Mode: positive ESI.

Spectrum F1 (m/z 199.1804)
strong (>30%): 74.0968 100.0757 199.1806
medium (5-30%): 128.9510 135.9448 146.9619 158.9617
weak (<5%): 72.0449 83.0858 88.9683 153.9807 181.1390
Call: Peaks explained: 100.0757 C5H10NO+, 74.0968 C4H12N+. Ion C11H23N2O+, likely [M+H]+ of C11H22N2O; structure open. Class: Organic carbonic acids and derivatives. Confidence 0.98. Retention time: 1.8 min.
Ranked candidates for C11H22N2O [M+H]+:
  0.18 3-cyclohexyl-1,1-diethylurea, CCN(CC)C(=O)NC1CCCCC1
  0.82 something else

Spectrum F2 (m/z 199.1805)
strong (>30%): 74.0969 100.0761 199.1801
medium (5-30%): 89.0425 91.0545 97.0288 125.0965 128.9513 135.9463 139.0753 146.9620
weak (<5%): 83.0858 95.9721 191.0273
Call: Peaks explained: 100.0761 C5H10NO+, 74.0969 C4H12N+. Ion C11H23N2O+, likely [M+H]+ of C11H22N2O; structure open. Class: Organic carbonic acids and derivatives. Confidence 0.96. Retention time: 2.5 min.
Ranked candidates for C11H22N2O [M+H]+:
  0.18 3-cyclohexyl-1,1-diethylurea, CCN(CC)C(=O)NC1CCCCC1
  0.82 something else

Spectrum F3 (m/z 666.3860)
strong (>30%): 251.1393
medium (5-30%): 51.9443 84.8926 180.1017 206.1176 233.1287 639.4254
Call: No annotation. Retention time: 3.9 min.

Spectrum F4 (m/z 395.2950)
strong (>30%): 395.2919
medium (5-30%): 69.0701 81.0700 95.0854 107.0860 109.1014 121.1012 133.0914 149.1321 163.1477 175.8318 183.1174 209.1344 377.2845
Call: Not annotated. Retention time: 4.7 min.

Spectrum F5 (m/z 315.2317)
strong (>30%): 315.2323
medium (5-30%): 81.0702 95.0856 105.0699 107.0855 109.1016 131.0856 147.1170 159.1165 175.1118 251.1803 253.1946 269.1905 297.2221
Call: Main product ions: 297.2221 C21H29O+, 175.1118 C12H15O+, 109.1016 C8H13+. Ion formula C21H31O2+; adduct and structure open. Confidence 1.00. Retention time: 4.8 min.

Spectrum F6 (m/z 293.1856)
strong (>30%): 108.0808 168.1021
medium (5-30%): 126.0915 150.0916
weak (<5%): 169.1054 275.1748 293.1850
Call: Assigned ions: 275.1748 C16H23N2O2+, 168.1021 C9H14NO2+, 150.0916 C9H12NO+, 126.0915 C7H12NO+, 108.0808 C7H10N+. Ion formula C16H25N2O3+; adduct and structure open. Confidence 0.98. Retention time: 4.9 min.

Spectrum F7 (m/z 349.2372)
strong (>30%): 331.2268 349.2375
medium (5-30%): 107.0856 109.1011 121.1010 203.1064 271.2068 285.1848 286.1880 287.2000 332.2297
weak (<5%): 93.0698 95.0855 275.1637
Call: Ion C21H33O4+, likely [M+H]+ of C21H32O4; structure open. Class: Prenol lipids. Confidence 0.93. Retention time: 5.2 min.
Ranked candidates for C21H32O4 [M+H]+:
  0.39 Alfadolone, CC12CC(=O)C3C(CCC4CC(O)CCC43C)C1CCC2C(=O)CO
  0.06 CC(=O)C1(O)CCC2C3CCC4CC(O)CCC4(C)C3C(=O)CC21C
  0.55 something else

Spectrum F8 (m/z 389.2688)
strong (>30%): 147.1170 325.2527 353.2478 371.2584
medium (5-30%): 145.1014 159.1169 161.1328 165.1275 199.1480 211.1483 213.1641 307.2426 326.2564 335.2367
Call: Assigned ions: 325.2527 C23H33O+, 147.1170 C11H15+. Ion formula C24H37O4+; adduct and structure open. Class: Steroids and steroid derivatives. Confidence 1.00. Retention time: 5.5 min.

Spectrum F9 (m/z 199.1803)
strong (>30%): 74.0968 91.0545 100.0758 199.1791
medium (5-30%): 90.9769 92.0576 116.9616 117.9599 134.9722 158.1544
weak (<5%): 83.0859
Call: Assigned ions: 91.0545 C7H7+, 74.0968 C4H12N+. Ion C11H23N2O+, likely [M+H]+ of C11H22N2O; structure open. Class: Organic carbonic acids and derivatives. Confidence 0.93. Retention time: 5.7 min.
Ranked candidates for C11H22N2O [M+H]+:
  0.38 3-cyclohexyl-1,1-diethylurea, CCN(CC)C(=O)NC1CCCCC1
  0.62 something else

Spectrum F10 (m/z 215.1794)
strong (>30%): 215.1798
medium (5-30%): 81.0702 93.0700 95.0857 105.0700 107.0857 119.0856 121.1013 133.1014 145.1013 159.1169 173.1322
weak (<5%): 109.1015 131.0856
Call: Assigned ions: 159.1169 C12H15+, 145.1013 C11H13+, 133.1014 C10H13+, 119.0856 C9H11+. Ion formula C16H23+; adduct and structure open. Confidence 1.00. Retention time: 5.7 min.

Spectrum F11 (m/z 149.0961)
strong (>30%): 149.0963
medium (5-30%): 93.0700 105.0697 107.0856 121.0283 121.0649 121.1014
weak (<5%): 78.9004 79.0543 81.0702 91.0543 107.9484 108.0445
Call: Assigned ions: 121.1014 C9H13+, 121.0649 C8H9O+, 107.0856 C8H11+, 105.0697 C8H9+, 93.0700 C7H9+, 91.0543 C7H7+. Ion formula C10H13O+; adduct and structure open. Confidence 1.00. Retention time: 6.0 min.
Ranked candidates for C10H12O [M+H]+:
  0.05 Mesitaldehyde, Cc1cc(C)c(C=O)c(C)c1
  0.03 Cuminaldehyde, CC(C)c1ccc(C=O)cc1
  0.03 2,4,5-trimethylbenzaldehyde, Cc1cc(C)c(C=O)cc1C
  0.89 something else

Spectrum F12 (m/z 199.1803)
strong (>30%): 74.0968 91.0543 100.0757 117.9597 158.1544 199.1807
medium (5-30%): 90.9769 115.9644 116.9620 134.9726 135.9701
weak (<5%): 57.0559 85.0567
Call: Fragments: 158.1544 C9H20NO+, 100.0757 C5H10NO+, 91.0543 C7H7+, 74.0968 C4H12N+. Ion formula C11H23N2O+; adduct and structure open. Class: Organic carbonic acids and derivatives. Confidence 0.96. Retention time: 6.2 min.

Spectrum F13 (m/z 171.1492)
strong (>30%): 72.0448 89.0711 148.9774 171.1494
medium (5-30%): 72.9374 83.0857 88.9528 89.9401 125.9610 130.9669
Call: Fragment formulas: 89.0711 C3H9N2O+, 83.0857 C6H11+, 72.0448 C3H6NO+. Ion formula C9H19N2O+; adduct and structure open. Confidence 0.96. Retention time: 6.6 min.
Ranked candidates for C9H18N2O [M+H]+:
  0.37 3-Cyclohexyl-1,1-dimethylurea, CN(C)C(=O)NC1CCCCC1
  0.63 something else

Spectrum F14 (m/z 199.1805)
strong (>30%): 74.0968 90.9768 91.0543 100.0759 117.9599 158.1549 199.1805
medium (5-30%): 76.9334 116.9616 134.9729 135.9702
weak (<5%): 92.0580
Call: Peaks explained: 91.0543 C7H7+, 74.0968 C4H12N+. Ion formula C11H23N2O+; adduct and structure open. Class: Organic carbonic acids and derivatives. Confidence 0.96. Retention time: 6.8 min.

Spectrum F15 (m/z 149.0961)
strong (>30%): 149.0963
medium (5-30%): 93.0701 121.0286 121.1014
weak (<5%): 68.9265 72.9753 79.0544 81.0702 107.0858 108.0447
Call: Peaks explained: 121.1014 C9H13+, 93.0701 C7H9+. Ion formula C10H13O+; adduct and structure open. Possibly formed in the source. Confidence 1.00. Retention time: 6.9 min.

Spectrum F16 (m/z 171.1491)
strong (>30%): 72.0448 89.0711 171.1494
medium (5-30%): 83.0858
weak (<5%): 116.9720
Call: Fragments: 89.0711 C3H9N2O+, 72.0448 C3H6NO+. Ion C9H19N2O+, likely [M+H]+ of C9H18N2O; structure open. Confidence 0.90. Retention time: 9.6 min.
Ranked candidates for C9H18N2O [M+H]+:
  0.28 3-Cyclohexyl-1,1-dimethylurea, CN(C)C(=O)NC1CCCCC1
  0.72 something else

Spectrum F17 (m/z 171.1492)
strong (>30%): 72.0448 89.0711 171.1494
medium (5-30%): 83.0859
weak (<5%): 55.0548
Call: Main product ions: 89.0711 C3H9N2O+, 83.0859 C6H11+, 72.0448 C3H6NO+, 55.0548 C4H7+. Ion C9H19N2O+, likely [M+H]+ of C9H18N2O; structure open. Confidence 0.90. Retention time: 10.1 min.
Ranked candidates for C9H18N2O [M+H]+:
  0.28 3-Cyclohexyl-1,1-dimethylurea, CN(C)C(=O)NC1CCCCC1
  0.72 something else

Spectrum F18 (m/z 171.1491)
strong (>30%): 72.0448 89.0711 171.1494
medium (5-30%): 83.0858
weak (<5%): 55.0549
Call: Fragments: 89.0711 C3H9N2O+, 83.0858 C6H11+, 72.0448 C3H6NO+. Ion C9H19N2O+, likely [M+H]+ of C9H18N2O; structure open. Confidence 0.91. Retention time: 10.6 min.
Ranked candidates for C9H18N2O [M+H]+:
  0.28 3-Cyclohexyl-1,1-dimethylurea, CN(C)C(=O)NC1CCCCC1
  0.72 something else

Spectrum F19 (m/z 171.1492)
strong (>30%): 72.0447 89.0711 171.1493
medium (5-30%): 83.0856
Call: Ion C9H19N2O+, likely [M+H]+ of C9H18N2O; structure open. Confidence 0.91. Retention time: 11.1 min.
Ranked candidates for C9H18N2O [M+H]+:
  0.28 3-Cyclohexyl-1,1-dimethylurea, CN(C)C(=O)NC1CCCCC1
  0.72 something else

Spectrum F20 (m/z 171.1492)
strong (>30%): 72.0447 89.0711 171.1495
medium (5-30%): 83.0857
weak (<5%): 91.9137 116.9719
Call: Fragment formulas: 89.0711 C3H9N2O+, 83.0857 C6H11+, 72.0447 C3H6NO+. Ion C9H19N2O+, likely [M+H]+ of C9H18N2O; structure open. Confidence 0.90. Retention time: 11.6 min.
Ranked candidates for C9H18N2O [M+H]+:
  0.28 3-Cyclohexyl-1,1-dimethylurea, CN(C)C(=O)NC1CCCCC1
  0.72 something else

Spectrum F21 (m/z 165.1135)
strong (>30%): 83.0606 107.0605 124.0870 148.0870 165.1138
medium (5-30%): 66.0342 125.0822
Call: Assigned ions: 148.0870 C8H10N3+, 107.0605 C6H7N2+. Ion formula C8H13N4+; adduct and structure open. Confidence 1.00. Retention time: 11.8 min.

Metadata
Species: Rattus norvegicus
Instrument: Q Exactive
Preparation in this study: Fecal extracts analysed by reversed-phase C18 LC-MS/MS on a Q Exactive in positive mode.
Run details: setting: normal light-dark cycle; treatment: control diet; material: feces
Project: ONR Primary - Rat - fecal
Tags: ONR, Stool, metabolomics, sleep, GNPS
Accession: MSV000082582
